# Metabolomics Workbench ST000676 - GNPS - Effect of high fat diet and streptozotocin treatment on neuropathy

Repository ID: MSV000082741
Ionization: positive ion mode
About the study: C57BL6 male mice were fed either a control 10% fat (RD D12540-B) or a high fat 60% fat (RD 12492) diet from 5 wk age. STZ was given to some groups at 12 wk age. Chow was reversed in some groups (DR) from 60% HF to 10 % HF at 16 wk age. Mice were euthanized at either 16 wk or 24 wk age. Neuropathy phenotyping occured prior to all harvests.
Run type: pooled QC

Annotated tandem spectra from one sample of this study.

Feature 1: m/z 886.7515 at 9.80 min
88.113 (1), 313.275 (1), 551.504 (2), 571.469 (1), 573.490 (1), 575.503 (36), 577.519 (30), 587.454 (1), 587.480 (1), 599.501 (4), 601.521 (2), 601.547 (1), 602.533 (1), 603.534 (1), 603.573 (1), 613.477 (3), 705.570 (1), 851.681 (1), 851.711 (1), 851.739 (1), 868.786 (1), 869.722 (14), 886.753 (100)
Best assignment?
Best ion formula, uncertain: C55H100NO7+.
Fragment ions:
551.504 C35H67O4+
575.503 C37H67O4+
577.519 C37H69O4+
599.501 C39H67O4+
601.521 C39H69O4+
869.722 C55H97O7+
886.753 C55H100NO7+ (precursor)

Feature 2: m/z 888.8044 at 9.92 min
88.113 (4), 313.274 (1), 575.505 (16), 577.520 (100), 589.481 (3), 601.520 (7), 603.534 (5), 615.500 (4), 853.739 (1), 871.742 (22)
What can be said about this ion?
Likely formula C56H102O6 ([M+NH4]+, ion C56H106NO6+).
Fragment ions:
575.505 C37H67O4+
577.520 C37H69O4+
601.520 C39H69O4+
603.534 C39H71O4+

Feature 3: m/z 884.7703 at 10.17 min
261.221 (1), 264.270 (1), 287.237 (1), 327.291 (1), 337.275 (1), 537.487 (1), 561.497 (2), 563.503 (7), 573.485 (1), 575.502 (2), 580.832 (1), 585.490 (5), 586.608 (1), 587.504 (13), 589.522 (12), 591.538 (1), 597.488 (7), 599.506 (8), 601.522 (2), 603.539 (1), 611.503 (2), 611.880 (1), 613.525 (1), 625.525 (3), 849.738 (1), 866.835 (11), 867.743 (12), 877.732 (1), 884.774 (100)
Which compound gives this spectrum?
The ion is C56H102NO6+.
Fragment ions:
261.221 C18H29O+
264.270 C18H34N+
287.237 C20H31O+
337.275 C21H37O3+
537.487 C34H65O4+
563.503 C36H67O4+
575.502 C37H67O4+
585.490 C38H65O4+
587.504 C38H67O4+
589.522 C38H69O4+
597.488 C39H65O4+
599.506 C39H67O4+
601.522 C39H69O4+
611.503 C40H67O4+
849.738 C56H97O5+
867.743 C56H99O6+
884.774 C56H102NO6+ (precursor)

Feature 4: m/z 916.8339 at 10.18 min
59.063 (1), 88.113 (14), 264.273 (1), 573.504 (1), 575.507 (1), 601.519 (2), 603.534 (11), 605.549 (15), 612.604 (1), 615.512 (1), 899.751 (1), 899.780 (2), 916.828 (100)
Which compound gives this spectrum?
The ion is C58H110NO6+. Class: Glycerolipids.
Fragment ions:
601.519 C39H69O4+
603.534 C39H71O4+
605.549 C39H73O4+
916.828 C58H110NO6+ (precursor)

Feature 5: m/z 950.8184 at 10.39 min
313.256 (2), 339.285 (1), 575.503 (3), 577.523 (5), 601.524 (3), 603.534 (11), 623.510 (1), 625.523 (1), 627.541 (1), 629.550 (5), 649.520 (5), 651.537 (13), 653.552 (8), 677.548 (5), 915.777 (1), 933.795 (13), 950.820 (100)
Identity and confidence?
The ion is C61H108NO6+.
Fragment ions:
575.503 C37H67O4+
577.523 C40H67NO+•
601.524 C42H67NO+•
603.534 C39H71O4+
629.550 C41H73O4+
649.520 C43H69O4+
651.537 C43H71O4+
653.552 C43H73O4+
677.548 C45H73O4+
915.777 C61H103O5+
933.795 C61H105O6+
950.820 C61H108NO6+ (precursor)

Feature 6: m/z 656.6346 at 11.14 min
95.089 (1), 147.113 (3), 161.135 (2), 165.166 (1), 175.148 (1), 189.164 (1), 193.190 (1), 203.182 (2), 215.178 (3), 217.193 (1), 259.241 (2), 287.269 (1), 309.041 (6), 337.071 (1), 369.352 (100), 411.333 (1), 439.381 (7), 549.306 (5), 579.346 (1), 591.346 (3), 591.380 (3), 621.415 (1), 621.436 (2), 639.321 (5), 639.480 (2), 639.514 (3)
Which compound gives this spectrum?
Level 3: CE 17:0 | C44H78O2 | [M+NH4]+.
Fragment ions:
369.352 C27H45+

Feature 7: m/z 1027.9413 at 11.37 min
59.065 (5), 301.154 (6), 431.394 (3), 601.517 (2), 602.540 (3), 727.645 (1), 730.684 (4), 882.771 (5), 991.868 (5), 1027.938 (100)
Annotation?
The ion is C65H123N2O6+. Another ion of the same compound would help confirm this.
Fragment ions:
301.154 C17H21N2O3+
602.540 C38H70N2O3+•
727.645 C47H85NO4+•
730.684 C48H90O4+•
882.771 C57H102O6+•
1027.938 C65H123N2O6+ (precursor)

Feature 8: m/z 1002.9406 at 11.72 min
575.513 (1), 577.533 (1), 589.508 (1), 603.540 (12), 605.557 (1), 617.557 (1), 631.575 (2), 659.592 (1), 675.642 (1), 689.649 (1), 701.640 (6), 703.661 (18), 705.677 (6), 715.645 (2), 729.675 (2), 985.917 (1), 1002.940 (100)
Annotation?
Lipid: TG 61:2 (C64H120O6, [M+NH4]+). Sum composition; the individual chains are not resolved.
Fragment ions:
703.661 C46H87O4+
705.677 C46H89O4+
729.675 C48H89O4+
1002.940 C64H124NO6+ (precursor)

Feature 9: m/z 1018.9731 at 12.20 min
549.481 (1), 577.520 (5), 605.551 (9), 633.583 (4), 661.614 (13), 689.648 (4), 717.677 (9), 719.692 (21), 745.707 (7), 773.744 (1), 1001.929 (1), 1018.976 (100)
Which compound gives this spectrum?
Level 3: TG 62:1 | C65H124O6 | [M+NH4]+. Sum composition; the individual chains are not resolved.
Fragment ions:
577.520 C37H69O4+
605.551 C39H73O4+
633.583 C41H77O4+
661.614 C43H81O4+
717.677 C47H89O4+
719.692 C47H91O4+
745.707 C49H93O4+
1018.976 C65H128NO6+ (precursor)
